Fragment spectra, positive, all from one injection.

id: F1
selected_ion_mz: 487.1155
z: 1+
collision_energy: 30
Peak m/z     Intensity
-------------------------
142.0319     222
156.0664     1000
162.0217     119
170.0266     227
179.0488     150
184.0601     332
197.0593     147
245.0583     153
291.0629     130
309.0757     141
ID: Ion C15H27N4O10S2+, likely [M+H]+ of C15H26N4O10S2; structure open. Retention 2.0 min.
Ranked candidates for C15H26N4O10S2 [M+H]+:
- 19% CC(NC(CCC(=O)NC(CS)C(=O)NCC(=O)O)C(=O)O)C(=O)NCCS(=O)(=O)O (in silico)
- 81% other
Assigned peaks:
- 142.0319: C6H8NOS+
- 156.0664: C7H10NO3+
- 184.0601: C8H10NO4+
- 197.0593: C5H13N2O4S+
- 309.0757: C10H17N2O7S+

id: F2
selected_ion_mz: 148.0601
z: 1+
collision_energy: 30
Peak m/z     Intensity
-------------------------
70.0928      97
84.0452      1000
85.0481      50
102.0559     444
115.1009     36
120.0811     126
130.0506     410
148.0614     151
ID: Ion formula C5H10NO4+; adduct and structure open. Likely class: Carboxylic acids and derivatives. Possibly formed in the source. Retention 2.1 min.
Assigned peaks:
- 84.0452: C4H6NO+ loss of CH2O2 + H2O
- 102.0559: C4H8NO2+ loss of CH2O2
- 130.0506: C5H8NO3+ loss of H2O
- 148.0614: C5H10NO4+ (precursor)

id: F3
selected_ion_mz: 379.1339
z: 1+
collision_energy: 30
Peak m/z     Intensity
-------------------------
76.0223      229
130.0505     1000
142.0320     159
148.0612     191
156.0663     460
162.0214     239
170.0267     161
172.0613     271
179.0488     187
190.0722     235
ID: Ion formula C14H23N2O10+; adduct and structure open. Likely class: Carboxylic acids and derivatives. Retention 2.1 min.
Ranked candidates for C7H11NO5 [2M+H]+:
- 30% N-acetyl-dl-glutamic acid, CC(=O)NC(CCC(=O)O)C(=O)O
- 70% other
Assigned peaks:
- 130.0505: C5H8NO3+
- 148.0612: C5H10NO4+
- 156.0663: C7H10NO3+
- 172.0613: C7H10NO4+
- 179.0488: C13H7O+
- 190.0722: C7H12NO5+

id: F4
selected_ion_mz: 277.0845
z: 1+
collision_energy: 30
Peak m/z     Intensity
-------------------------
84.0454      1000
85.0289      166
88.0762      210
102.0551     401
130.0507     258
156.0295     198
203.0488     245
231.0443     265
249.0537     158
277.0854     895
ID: Ion formula C10H17N2O5S+; adduct and structure open. This ion alone may not settle the call. Retention 2.1 min.
Assigned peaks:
- 84.0454: C4H6NO+
- 85.0289: C4H5O2+
- 88.0762: C4H10NO+
- 102.0551: C4H8NO2+
- 130.0507: C5H8NO3+
- 156.0295: C6H6NO4+
- 203.0488: C7H11N2O3S+ loss of C3H6O2
- 231.0443: C8H11N2O4S+ loss of C2H6O
- 277.0854: C10H17N2O5S+ (precursor)

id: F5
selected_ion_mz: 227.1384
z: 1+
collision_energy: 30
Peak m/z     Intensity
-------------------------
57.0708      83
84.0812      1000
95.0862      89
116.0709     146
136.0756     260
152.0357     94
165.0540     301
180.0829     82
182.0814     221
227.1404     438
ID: Ion C11H19N2O3+, likely [M+H]+ of C11H18N2O3; structure open. Likely class: Carboxylic acids and derivatives. Retention 2.2 min.
Assigned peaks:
- 57.0708: C4H9+
- 84.0812: C5H10N+
- 95.0862: C7H11+
- 116.0709: C5H10NO2+
- 136.0756: C8H10NO+ loss of C3H9NO2
- 182.0814: C9H12NO3+ loss of C2H7N
- 227.1404: C11H19N2O3+ (precursor)

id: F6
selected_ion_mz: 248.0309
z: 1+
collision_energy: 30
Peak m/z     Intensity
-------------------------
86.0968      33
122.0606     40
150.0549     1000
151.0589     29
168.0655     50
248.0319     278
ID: Pyridoxal 5'-phosphate, C8H10NO6P, [M+H]+, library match (level 2). SMILES Cc1ncc(COP(=O)(O)O)c(C=O)c1O. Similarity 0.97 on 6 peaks. Retention 2.2 min.
Assigned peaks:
- 122.0606: C7H8NO+
- 150.0549: C8H8NO2+ (piece *Cc1cnc(C)c(O)c1C=O)
- 168.0655: C8H10NO3+ (piece *OCc1cnc(C)c(O)c1C=O)
- 248.0319: C8H11NO6P+ (precursor)

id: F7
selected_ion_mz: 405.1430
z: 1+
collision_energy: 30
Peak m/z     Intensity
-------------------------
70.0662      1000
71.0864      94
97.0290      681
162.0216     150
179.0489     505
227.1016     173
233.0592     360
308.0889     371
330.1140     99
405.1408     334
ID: Ion C15H25N4O7S+, likely [M+H]+ of C15H24N4O7S; structure open. Likely class: Carboxylic acids and derivatives. Retention 2.3 min.
Ranked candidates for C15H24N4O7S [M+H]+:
- 22% O=C(O)CNC(=O)C(CS)NC(=O)CCC(NC(=O)C1CCCN1)C(=O)O (in silico)
- 78% other
Assigned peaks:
- 70.0662: C4H8N+
- 71.0864: C5H11+
- 97.0290: C5H5O2+
- 233.0592: C8H13N2O4S+
- 308.0889: C13H14N3O6+ loss of C2H11NOS
- 405.1408: C15H25N4O7S+ (precursor)

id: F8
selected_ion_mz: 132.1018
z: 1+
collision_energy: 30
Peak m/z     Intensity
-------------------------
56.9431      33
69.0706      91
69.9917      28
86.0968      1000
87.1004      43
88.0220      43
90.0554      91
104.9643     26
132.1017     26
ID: Ion formula C6H14NO2+; adduct and structure open. Possibly formed in the source. Retention 2.4 min.
Assigned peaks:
- 69.0706: C5H9+ loss of CH5NO2
- 86.0968: C5H12N+ loss of CH2O2
- 90.0554: C3H8NO2+ loss of C3H6
- 132.1017: C6H14NO2+ (precursor)

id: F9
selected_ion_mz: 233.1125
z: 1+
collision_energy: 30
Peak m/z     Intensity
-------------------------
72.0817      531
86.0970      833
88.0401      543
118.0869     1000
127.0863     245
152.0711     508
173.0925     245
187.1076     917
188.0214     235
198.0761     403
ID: Ion C9H17N2O5+, likely [M+H]+ of C9H16N2O5; structure open. Retention 2.4 min.
Ranked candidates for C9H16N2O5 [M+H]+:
- 18% Aspartyl-Valine, CC(C)C(NC(=O)C(N)CC(=O)O)C(=O)O
- 82% other
Assigned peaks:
- 72.0817: C4H10N+
- 86.0970: C5H12N+
- 88.0401: C3H6NO2+
- 118.0869: C5H12NO2+
- 127.0863: C6H11N2O+
- 152.0711: C8H10NO2+ loss of CH7NO3
- 173.0925: C7H13N2O3+ loss of C2H4O2
- 187.1076: C8H15N2O3+ loss of CH2O2
- 198.0761: C9H12NO4+ loss of H2O + NH3

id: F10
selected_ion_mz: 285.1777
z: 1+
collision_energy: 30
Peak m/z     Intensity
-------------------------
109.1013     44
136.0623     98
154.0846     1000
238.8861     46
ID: Ion formula C12H26N2NaO4+; adduct and structure open. Retention 2.4 min.
Assigned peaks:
- 109.1013: C8H13+
- 154.0846: C6H13NNaO2+

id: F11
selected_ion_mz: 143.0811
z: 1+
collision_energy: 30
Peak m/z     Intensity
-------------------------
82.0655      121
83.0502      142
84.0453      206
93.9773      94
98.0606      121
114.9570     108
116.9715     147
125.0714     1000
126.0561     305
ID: Ion formula C6H11N2O2+; adduct and structure open. Retention 2.5 min.
Assigned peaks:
- 82.0655: C5H8N+ loss of CH3NO2
- 83.0502: C5H7O+ loss of CH4N2O
- 84.0453: C4H6NO+ loss of C2H5NO
- 98.0606: C5H8NO+ loss of CH3NO
- 125.0714: C6H9N2O+ loss of H2O
- 126.0561: C6H8NO2+ loss of NH3

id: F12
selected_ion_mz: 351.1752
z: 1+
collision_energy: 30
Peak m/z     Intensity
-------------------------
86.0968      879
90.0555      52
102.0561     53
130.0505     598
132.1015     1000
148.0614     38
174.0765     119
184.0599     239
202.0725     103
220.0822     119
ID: Ion formula C14H27N2O8+; adduct and structure open. This ion alone may not settle the call. Retention 2.5 min.
Assigned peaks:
- 86.0968: C5H12N+
- 90.0555: C3H8NO2+
- 102.0561: C4H8NO2+
- 130.0505: C5H8NO3+
- 132.1015: C6H14NO2+
- 174.0765: C7H12NO4+
- 202.0725: C8H12NO5+
- 220.0822: C8H14NO6+

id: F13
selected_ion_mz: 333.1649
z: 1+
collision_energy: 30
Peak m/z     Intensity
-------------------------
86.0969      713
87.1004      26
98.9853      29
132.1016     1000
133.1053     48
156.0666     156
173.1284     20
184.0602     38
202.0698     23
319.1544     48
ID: Ion C14H25N2O7+, likely [M+H]+ of C14H24N2O7; structure open. Likely class: Carboxylic acids and derivatives. Retention 2.6 min.
Assigned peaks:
- 86.0969: C5H12N+
- 132.1016: C6H14NO2+
- 156.0666: C7H10NO3+

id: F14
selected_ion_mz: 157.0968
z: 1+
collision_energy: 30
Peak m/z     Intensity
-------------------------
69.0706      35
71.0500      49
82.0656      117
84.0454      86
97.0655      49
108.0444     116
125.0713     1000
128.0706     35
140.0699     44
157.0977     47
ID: Ion C7H13N2O2+, likely [M+H]+ of C7H12N2O2; structure open. Retention 2.6 min.
Assigned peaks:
- 71.0500: C4H7O+ loss of C3H6N2O
- 82.0656: C5H8N+ loss of C2H5NO2
- 84.0454: C4H6NO+ loss of C3H7NO
- 97.0655: C6H9O+ loss of CH4N2O
- 108.0444: C6H6NO+ loss of CH7NO
- 125.0713: C6H9N2O+ loss of CH4O
- 157.0977: C7H13N2O2+ (precursor)

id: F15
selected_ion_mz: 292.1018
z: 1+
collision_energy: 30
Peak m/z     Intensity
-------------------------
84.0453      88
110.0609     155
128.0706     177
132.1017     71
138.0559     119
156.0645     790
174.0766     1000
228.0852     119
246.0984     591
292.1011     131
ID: Ion C11H18NO8+, likely [M+H]+ of C11H17NO8; structure open. Retention 2.7 min.
Assigned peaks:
- 84.0453: C4H6NO+
- 110.0609: C6H8NO+
- 128.0706: C6H10NO2+
- 132.1017: C6H14NO2+
- 138.0559: C7H8NO2+
- 174.0766: C7H12NO4+
- 246.0984: C10H16NO6+ loss of CH2O2
- 292.1011: C11H18NO8+ (precursor)

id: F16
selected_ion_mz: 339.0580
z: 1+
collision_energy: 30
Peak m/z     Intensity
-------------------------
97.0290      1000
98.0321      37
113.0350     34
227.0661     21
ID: Ion C10H16N2O9P+, likely [M+H]+ of C10H15N2O9P; structure open. Likely class: Pyrimidine nucleotides. Retention 2.7 min.
Ranked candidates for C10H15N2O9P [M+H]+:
- 49% COP(=O)(O)OCC1OC(n2ccc(=O)[nH]c2=O)C(O)C1O
- 51% other
Assigned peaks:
- 97.0290: C5H5O2+

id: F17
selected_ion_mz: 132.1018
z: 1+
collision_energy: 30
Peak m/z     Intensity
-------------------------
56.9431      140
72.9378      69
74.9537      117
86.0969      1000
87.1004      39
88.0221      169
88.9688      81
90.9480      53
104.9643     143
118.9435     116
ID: Ion C6H14NO2+, likely [M+H]+ of C6H13NO2; structure open. Retention 2.9 min.
Ranked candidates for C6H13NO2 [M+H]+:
- 28% Isoleucine, CCC(C)C(N)C(=O)O
- 5% Leucine, CC(C)CC(N)C(=O)O
- 67% other
Assigned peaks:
- 86.0969: C5H12N+ loss of CH2O2

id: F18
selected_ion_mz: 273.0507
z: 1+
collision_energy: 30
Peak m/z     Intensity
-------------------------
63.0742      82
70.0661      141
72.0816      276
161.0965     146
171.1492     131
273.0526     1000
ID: Ion C8H14N2NaO5S+, likely [M+Na]+ of C8H14N2O5S; structure open. This ion alone may not settle the call. Retention 3.0 min.
Assigned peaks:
- 70.0661: C4H8N+
- 72.0816: C4H10N+
- 273.0526: C8H14N2NaO5S+ (precursor)

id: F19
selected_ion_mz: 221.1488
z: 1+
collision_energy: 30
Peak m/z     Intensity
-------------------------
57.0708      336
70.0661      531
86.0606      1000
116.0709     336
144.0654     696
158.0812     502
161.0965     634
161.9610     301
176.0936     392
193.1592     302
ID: Ion formula C9H21N2O4+; adduct and structure open. This ion alone may not settle the call. Retention 3.0 min.
Assigned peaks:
- 57.0708: C4H9+
- 70.0661: C4H8N+
- 86.0606: C4H8NO+
- 116.0709: C5H10NO2+
- 144.0654: C6H10NO3+ loss of C3H11NO
- 158.0812: C7H12NO3+ loss of C2H9NO

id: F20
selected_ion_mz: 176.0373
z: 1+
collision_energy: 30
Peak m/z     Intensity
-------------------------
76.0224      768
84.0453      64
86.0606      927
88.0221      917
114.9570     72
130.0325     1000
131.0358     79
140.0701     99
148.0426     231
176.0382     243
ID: Ion formula C6H10NO3S+; adduct and structure open. Retention 3.1 min.
Assigned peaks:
- 76.0224: C2H6NS+
- 84.0453: C4H6NO+ loss of C2H4O2S
- 86.0606: C4H8NO+ loss of C2H2O2S
- 88.0221: C3H6NS+ loss of C3H4O3
- 130.0325: C5H8NOS+ loss of CH2O2
- 148.0426: C5H10NO2S+ loss of CO
- 176.0382: C6H10NO3S+ (precursor)

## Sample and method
Sample origin: Homo sapiens
Acquired on: Agilent 6545 QTOF
Sample metadata: material: breast cancer cells; extract: 80% methanol; strain: MDA-MB-231; genotype: control (empty vector); chromatography: Reversed phase; Agilent InfityLab Poroshell 120 SB-C18 (100 x 2.1mm, 2.7um)
Project: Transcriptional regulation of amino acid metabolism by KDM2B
